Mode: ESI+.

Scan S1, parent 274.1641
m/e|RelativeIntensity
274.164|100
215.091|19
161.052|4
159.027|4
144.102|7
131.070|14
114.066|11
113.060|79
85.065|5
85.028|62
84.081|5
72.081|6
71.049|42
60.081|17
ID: Peaks explained: 113.060 C6H9O2+, 85.028 C4H5O2+, 71.049 C4H7O+. acylcarnitine; CAR 6:1;O; C13H23NO5; [M+H]+. RT 0.6 min.

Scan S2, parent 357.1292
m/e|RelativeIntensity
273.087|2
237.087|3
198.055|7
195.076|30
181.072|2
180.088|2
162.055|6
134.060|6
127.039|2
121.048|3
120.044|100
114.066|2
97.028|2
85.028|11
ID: Fragment formulas: 198.055 C12H8NO2+, 195.076 C9H11N2O3+, 120.044 C7H6NO+, 85.028 C4H5O2+. C15H21N2O8+; most likely C15H20N2O8 as [M+H]+. No structure assigned. Likely class: Carboxylic acids and derivatives. RT 0.6 min.
Candidates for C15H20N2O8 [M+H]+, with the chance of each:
O=C(O)CNC(=O)c1ccccc1NC1OC(CO)C(O)C(O)C1O (in silico): 0.13
O=C(O)CNC(=O)c1ccc(NC2OC(CO)C(O)C(O)C2O)cc1 (in silico): 0.03
something else: 0.84

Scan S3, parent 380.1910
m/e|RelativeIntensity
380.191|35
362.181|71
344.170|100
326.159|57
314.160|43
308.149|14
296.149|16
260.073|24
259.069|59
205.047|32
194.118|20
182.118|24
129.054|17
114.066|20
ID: Main product ions: 362.181 C16H28NO8+, 344.170 C16H26NO7+, 326.159 C16H24NO6+, 314.160 C15H24NO6+, 194.118 C11H16NO2+, 182.118 C10H16NO2+. C16H30NO9+; most likely C16H29NO9 as [M+H]+. No structure assigned. RT 0.6 min.

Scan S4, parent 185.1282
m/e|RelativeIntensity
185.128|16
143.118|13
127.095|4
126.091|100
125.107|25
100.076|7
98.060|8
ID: Fragments: 143.118 C7H15N2O+, 126.091 C7H12NO+, 125.107 C7H13N2+. The ion is C9H17N2O2+. Likely class: Pyrrolidines. RT 0.6 min.

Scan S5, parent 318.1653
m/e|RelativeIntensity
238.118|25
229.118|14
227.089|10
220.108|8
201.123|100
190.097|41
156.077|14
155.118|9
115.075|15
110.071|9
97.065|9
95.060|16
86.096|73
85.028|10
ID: Assigned ions: 238.118 C11H16N3O3+, 201.123 C9H17N2O3+, 190.097 C10H12N3O+, 86.096 C5H12N+. C13H24N3O6+; most likely C13H23N3O6 as [M+H]+. No structure assigned. RT 0.6 min.

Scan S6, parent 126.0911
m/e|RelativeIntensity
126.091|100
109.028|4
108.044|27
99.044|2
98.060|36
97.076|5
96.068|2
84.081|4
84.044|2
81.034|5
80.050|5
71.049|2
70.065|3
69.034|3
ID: Peaks explained: 98.060 C5H8NO+, 84.081 C5H10N+, 81.034 C5H5O+, 80.050 C5H6N+. The ion is C7H12NO+. Possibly formed in the source. RT 0.6 min.

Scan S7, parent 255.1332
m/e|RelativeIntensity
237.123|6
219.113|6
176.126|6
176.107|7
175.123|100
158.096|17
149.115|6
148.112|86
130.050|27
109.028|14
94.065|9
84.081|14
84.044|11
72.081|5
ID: Main product ions: 175.123 C11H15N2+, 158.096 C11H12N+, 148.112 C10H14N+, 130.050 C5H8NO3+, 109.028 C6H5O2+, 84.081 C5H10N+. C12H19N2O4+; most likely C12H18N2O4 as [M+H]+. No structure assigned. Likely class: Carboxylic acids and derivatives. RT 0.6 min.
Candidates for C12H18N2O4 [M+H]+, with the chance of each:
pyrraline, NC(CCCCn1c(C=O)ccc1CO)C(=O)O: 0.21
CCC=CC=CC(=O)NC(CCC(N)=O)C(=O)O (in silico): 0.03
something else: 0.76

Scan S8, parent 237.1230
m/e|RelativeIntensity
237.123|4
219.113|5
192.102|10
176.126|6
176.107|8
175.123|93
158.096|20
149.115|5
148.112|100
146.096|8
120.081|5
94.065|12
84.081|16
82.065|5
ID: Peaks explained: 175.123 C11H15N2+, 148.112 C10H14N+. The ion is C12H17N2O3+. RT 0.6 min.
Candidates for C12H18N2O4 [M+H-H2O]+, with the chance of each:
pyrraline, NC(CCCCn1c(C=O)ccc1CO)C(=O)O: 0.25
something else: 0.75

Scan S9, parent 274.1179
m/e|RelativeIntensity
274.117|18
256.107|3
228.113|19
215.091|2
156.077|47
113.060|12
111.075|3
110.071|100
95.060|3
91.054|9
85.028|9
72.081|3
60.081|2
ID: Diagnostic: 110.071 histidine immonium. [M+H]+ of C14H15N3O3; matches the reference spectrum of O=C(Cc1ccccc1)NC(Cc1cnc[nH]1)C(=O)O. RT 0.7 min.

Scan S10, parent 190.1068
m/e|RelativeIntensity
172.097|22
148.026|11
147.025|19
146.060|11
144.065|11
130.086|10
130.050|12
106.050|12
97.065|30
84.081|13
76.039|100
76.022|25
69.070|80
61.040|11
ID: The ion is C8H16NO4+. Likely class: Carboxylic acids and derivatives. RT 0.7 min.

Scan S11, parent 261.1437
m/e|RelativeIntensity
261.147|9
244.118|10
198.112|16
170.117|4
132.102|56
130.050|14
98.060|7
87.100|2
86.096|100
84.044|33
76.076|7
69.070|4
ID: Neutral losses: C5H7NO3 (pyroglutamic acid) to 132.102. Characteristic ions: 86.096 leucine/isoleucine immonium. [M+H]+ of gamma-Glutamylleucine (C11H20N2O5); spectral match. CC(C)CC(NC(=O)CCC(N)C(=O)O)C(=O)O No standard was run, so an isomer is possible. Belongs to Organic acids and derivatives > Carboxylic acids and derivatives. RT 0.7 min.

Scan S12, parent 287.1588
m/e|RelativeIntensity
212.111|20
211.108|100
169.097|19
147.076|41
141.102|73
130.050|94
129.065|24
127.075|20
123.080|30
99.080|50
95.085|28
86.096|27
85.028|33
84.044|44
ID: C13H23N2O5+; most likely C13H22N2O5 as [M+H]+. No structure assigned. Likely class: Carboxylic acids and derivatives. RT 0.8 min.

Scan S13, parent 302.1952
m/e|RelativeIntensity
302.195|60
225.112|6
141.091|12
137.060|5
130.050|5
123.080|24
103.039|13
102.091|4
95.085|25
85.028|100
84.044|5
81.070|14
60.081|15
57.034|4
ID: Peaks explained: 123.080 C8H11O+, 95.085 C7H11+, 85.028 C4H5O2+, 60.081 C3H10N+. acylcarnitine; CAR 8:1;O; C15H27NO5; [M+H]+. RT 0.8 min.

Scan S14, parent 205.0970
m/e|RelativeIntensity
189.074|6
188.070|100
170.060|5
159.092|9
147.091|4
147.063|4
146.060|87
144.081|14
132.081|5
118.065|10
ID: Losses: H3N (ammonia) to 188.070. [M+H]+, C11H12N2O2, NC(Cc1c[nH]c2ccccc12)C(=O)O, Tryptophan [level 2] Ambiguous: O=C(O)CNCc1c[nH]c2ccccc12 fits too. (Organoheterocyclic compounds / Indoles and derivatives). RT 0.8 min.

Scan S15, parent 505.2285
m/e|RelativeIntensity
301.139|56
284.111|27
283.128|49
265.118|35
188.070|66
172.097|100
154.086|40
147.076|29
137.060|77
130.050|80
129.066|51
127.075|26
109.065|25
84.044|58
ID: Peaks explained: 172.097 C8H14NO3+, 130.050 C5H8NO3+. C24H33N4O8+; most likely C24H32N4O8 as [M+H]+. No structure assigned. Likely class: Carboxylic acids and derivatives. RT 0.8 min.

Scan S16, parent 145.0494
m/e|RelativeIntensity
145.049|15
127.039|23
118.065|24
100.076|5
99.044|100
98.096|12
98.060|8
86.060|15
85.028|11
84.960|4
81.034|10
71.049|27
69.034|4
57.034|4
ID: Assigned ions: 99.044 C5H7O2+, 71.049 C4H7O+. The ion is C6H9O4+. RT 0.8 min.

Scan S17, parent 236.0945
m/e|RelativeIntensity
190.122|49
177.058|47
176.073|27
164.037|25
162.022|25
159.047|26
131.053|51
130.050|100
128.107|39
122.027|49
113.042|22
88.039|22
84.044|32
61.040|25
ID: Main product ions: 177.058 C7H13O3S+, 131.053 C6H11OS+, 130.050 C5H8NO3+, 122.027 C3H8NO2S+. C9H18NO4S+; most likely C9H17NO4S as [M+H]+. No structure assigned. Likely class: Carboxylic acids and derivatives. RT 0.9 min.
Candidates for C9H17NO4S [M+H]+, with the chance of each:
2-acetamido-3-(4-hydroxybutan-2-ylsulfanyl)propanoic acid, CC(=O)NC(CSC(C)CCO)C(=O)O: 0.12
CC(=O)NC(CSCC(C)CO)C(=O)O: 0.05
something else: 0.83

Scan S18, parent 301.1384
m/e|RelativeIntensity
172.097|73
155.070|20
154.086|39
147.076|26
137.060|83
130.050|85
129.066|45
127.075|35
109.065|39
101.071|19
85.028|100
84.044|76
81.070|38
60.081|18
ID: Fragments: 137.060 C8H9O2+, 130.050 C5H8NO3+, 85.028 C4H5O2+. C13H21N2O6+; most likely C13H20N2O6 as [M+H]+. No structure assigned. Likely class: Carboxylic acids and derivatives. RT 0.9 min.

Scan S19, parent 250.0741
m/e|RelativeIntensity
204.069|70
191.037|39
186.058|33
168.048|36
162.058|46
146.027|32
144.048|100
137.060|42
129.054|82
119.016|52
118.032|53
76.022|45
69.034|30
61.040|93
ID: Main product ions: 144.048 C6H10NOS+, 129.054 C6H9O3+. C9H16NO5S+; most likely C9H15NO5S as [M+H]+. No structure assigned. Likely class: Carboxylic acids and derivatives. RT 0.9 min.
Candidates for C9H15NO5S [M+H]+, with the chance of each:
CC(=O)NC(CSCC(C)C(=O)O)C(=O)O: 0.16
3-[(2R)-2-acetamido-2-carboxyethyl]sulfanylbutanoic acid, CC(=O)NC(CSC(C)CC(=O)O)C(=O)O: 0.10
something else: 0.74

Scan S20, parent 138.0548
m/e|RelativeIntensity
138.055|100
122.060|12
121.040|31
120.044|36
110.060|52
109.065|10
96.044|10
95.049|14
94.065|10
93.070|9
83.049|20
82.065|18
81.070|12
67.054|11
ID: The ion is C7H8NO2+. RT 1.0 min.

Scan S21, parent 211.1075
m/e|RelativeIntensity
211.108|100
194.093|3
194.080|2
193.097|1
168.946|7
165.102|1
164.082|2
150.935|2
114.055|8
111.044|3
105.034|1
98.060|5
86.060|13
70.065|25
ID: Peaks explained: 86.060 C4H8NO+, 70.065 C4H8N+. The ion is C10H15N2O3+. Likely class: Carboxylic acids and derivatives. RT 1.0 min.

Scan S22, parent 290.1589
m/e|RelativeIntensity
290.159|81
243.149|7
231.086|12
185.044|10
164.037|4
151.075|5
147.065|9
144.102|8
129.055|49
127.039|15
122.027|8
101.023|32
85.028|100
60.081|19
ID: Assigned ions: 129.055 C6H9O3+, 101.023 C4H5O3+, 85.028 C4H5O2+, 60.081 C3H10N+. acylcarnitine; CAR 6:1;O2; C13H23NO6; [M+H]+. RT 1.0 min.

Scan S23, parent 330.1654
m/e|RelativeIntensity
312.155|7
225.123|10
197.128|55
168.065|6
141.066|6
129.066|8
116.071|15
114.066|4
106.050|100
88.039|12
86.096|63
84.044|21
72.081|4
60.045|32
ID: The ion is C14H24N3O6+. RT 1.0 min.

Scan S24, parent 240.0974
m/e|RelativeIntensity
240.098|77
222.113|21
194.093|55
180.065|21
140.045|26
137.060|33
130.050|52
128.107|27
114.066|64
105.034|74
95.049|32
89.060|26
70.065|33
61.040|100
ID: Fragments: 194.093 C9H12N3O2+, 114.066 C4H8N3O+, 105.034 C7H5O+. Ion formula probably C10H14N3O4+. RT 1.0 min.

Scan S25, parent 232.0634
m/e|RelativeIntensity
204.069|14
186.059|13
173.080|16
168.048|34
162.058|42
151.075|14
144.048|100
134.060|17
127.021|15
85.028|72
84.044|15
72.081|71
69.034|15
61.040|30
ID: The ion is C9H14NO4S+. Likely class: Carboxylic acids and derivatives. RT 1.0 min.
Candidates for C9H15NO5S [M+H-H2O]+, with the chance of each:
CC(=O)NC(CSCC(C)C(=O)O)C(=O)O: 0.07
CC(=O)NC(CSCCCC(=O)O)C(=O)O (in silico): 0.03
something else: 0.90

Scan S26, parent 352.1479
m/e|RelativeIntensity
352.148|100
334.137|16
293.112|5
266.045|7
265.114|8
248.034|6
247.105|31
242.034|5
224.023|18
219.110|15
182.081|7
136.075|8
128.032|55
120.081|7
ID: C14H23N3NaO6+; most likely C14H23N3O6 as [M+Na]+. No structure assigned. RT 1.1 min.

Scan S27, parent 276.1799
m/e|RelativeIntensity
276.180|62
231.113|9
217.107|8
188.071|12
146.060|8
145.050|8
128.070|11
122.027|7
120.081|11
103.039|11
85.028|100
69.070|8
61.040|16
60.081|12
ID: Fragment formulas: 128.070 C6H10NO2+, 120.081 C8H10N+, 85.028 C4H5O2+, 60.081 C3H10N+. Fragments are those of a acylcarnitine. Mass fits CAR 6:0;O, C13H25NO5, as [M+H]+. RT 1.1 min.

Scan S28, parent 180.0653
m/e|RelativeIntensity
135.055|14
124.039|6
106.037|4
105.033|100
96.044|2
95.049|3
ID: Assigned ions: 124.039 C6H6NO2+, 105.033 C7H5O+. The ion is C9H10NO3+. Likely class: Benzene and substituted derivatives. RT 1.1 min.

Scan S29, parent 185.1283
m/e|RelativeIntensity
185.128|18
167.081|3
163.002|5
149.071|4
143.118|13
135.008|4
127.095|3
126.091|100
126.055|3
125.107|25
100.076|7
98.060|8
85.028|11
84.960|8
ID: Fragments: 143.118 C7H15N2O+, 126.091 C7H12NO+, 125.107 C7H13N2+. The ion is C9H17N2O2+. RT 1.1 min.

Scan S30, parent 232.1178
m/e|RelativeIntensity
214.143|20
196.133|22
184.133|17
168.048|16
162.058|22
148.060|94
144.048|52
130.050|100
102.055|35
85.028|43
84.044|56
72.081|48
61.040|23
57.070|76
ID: Assigned ions: 148.060 C5H10NO4+, 130.050 C5H8NO3+, 84.044 C4H6NO+, 57.070 C4H9+. C10H18NO5+; most likely C10H17NO5 as [M+H]+. No structure assigned. Likely class: Carboxylic acids and derivatives. RT 1.1 min.
Candidates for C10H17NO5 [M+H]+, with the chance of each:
CC(C)CC(=O)NC(CCC(=O)O)C(=O)O: 0.19
2-(2-methylbutanoylamino)pentanedioic acid, CCC(C)C(=O)NC(CCC(=O)O)C(=O)O: 0.10
something else: 0.71

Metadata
Organism: Homo sapiens
MS platform: Q Exactive
Method: C18 RP-UHPLC, positive mode, Q Exactive
Material: urine
Data set: IIN - Seed Urine Data
